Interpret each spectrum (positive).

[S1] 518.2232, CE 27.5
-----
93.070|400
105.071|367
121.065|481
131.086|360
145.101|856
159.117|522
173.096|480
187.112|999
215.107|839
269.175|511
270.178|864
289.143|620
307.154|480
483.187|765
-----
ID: C23H36NO12+; most likely C23H32O12 as [M+NH4]+. No structure assigned. Confidence 0.97.
Peaks:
  93.070: C7H9+
  105.071: C8H9+
  121.065: C8H9O+
  131.086: C10H11+
  145.101: C11H13+
  159.117: C12H15+
  173.096: C12H13O+
  187.112: C13H15O+
  215.107: C14H15O2+
  269.175: C15H25O4+
  289.143: C17H21O4+
  307.154: C17H23O5+
  483.187: C23H31O11+

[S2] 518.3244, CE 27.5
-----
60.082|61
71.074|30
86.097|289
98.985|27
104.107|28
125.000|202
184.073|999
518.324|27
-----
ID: Level 3: LPC 18:3 | C26H48NO7P | [M+H]+.
Peaks:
  60.082: C3H10N+
  86.097: C5H12N+
  125.000: C2H6O4P+
  184.073: C5H15NO4P+
  518.324: C26H49NO7P+ precursor

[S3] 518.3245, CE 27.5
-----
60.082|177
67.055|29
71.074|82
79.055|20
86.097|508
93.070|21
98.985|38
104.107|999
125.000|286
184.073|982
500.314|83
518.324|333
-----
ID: Fragments are those of a lysophosphatidylcholine. Mass fits LPC 18:3, C26H48NO7P, as [M+H]+.
Peaks:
  60.082: C3H10N+
  86.097: C5H12N+
  104.107: C5H14NO+
  125.000: C2H6O4P+
  184.073: C5H15NO4P+
  500.314: C26H47NO6P+
  518.324: C26H49NO7P+ precursor

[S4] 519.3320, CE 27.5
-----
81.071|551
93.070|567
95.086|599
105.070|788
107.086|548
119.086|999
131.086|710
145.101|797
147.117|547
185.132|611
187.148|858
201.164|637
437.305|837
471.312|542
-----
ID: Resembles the [M+H]+ spectrum of 9-acetyl-17-hydroxy-10,14-dimethyl-20-oxahexacyclo[11.9.0.0<2,10>.0<4,9>.0<14, 19>.0<19,21>]docosane (CC(=O)C12CCCCC1CC1C3CC4OC45CC(O)CCC5(C)C3CCC12C, m/z 387.2894); the precursor differs by +C5H8O4. (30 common, 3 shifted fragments) So [M+H]+ of C30H46O7. The link is tentative.
Peaks:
  81.071: C6H9+
  93.070: C7H9+
  95.086: C7H11+
  105.070: C8H9+
  107.086: C8H11+
  119.086: C9H11+
  131.086: C10H11+
  145.101: C11H13+
  147.117: C11H15+
  185.132: C14H17+
  187.148: C14H19+
  201.164: C15H21+

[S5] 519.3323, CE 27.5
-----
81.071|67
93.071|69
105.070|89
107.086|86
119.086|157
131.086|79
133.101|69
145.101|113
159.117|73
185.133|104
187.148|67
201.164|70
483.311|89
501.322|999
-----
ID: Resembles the [M+H]+ spectrum of 9-acetyl-17-hydroxy-10,14-dimethyl-20-oxahexacyclo[11.9.0.0<2,10>.0<4,9>.0<14, 19>.0<19,21>]docosane (CC(=O)C12CCCCC1CC1C3CC4OC45CC(O)CCC5(C)C3CCC12C, m/z 387.2894); the precursor differs by +C5H8O4. 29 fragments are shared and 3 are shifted. Formula C30H46O7, [M+H]+. The link is tentative.
Peaks:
  81.071: C6H9+
  93.071: C7H9+
  105.070: C8H9+
  107.086: C8H11+
  119.086: C9H11+
  131.086: C10H11+
  133.101: C10H13+
  145.101: C11H13+
  159.117: C12H15+
  185.133: C14H17+
  187.148: C14H19+
  201.164: C15H21+
  483.311: C30H43O5+
  501.322: C30H45O6+

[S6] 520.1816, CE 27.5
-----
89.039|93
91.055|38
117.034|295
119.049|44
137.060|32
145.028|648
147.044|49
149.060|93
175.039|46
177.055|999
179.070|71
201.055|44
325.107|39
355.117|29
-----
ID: Ion formula C25H30NO11+; adduct and structure open. Confidence 0.97.
Peaks:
  89.039: C7H5+
  117.034: C8H5O+
  119.049: C8H7O+
  145.028: C9H5O2+
  147.044: C9H7O2+
  149.060: C9H9O2+
  175.039: C10H7O3+
  177.055: C10H9O3+
  179.070: C10H11O3+
  201.055: C12H9O3+

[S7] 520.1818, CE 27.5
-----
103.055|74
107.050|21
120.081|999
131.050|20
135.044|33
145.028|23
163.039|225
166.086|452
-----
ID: Precursor ion composition C25H30NO11+; no structure assigned.
Peaks:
  103.055: C8H7+
  163.039: C9H7O3+
  166.086: C9H12NO2+

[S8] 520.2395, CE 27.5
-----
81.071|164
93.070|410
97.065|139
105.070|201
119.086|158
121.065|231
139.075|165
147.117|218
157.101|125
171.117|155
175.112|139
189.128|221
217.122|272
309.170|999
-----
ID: C23H38NO12+; most likely C23H34O12 as [M+NH4]+. No structure assigned. Confidence 0.93.
Peaks:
  81.071: C6H9+
  93.070: C7H9+
  97.065: C6H9O+
  105.070: C8H9+
  119.086: C9H11+
  121.065: C8H9O+
  139.075: C8H11O2+
  147.117: C11H15+
  157.101: C12H13+
  171.117: C13H15+
  175.112: C12H15O+
  189.128: C13H17O+
  217.122: C14H17O2+
  309.170: C17H25O5+

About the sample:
Organism listed for the study: Coffea arabica
Instrument: Q Exactive
Dataset: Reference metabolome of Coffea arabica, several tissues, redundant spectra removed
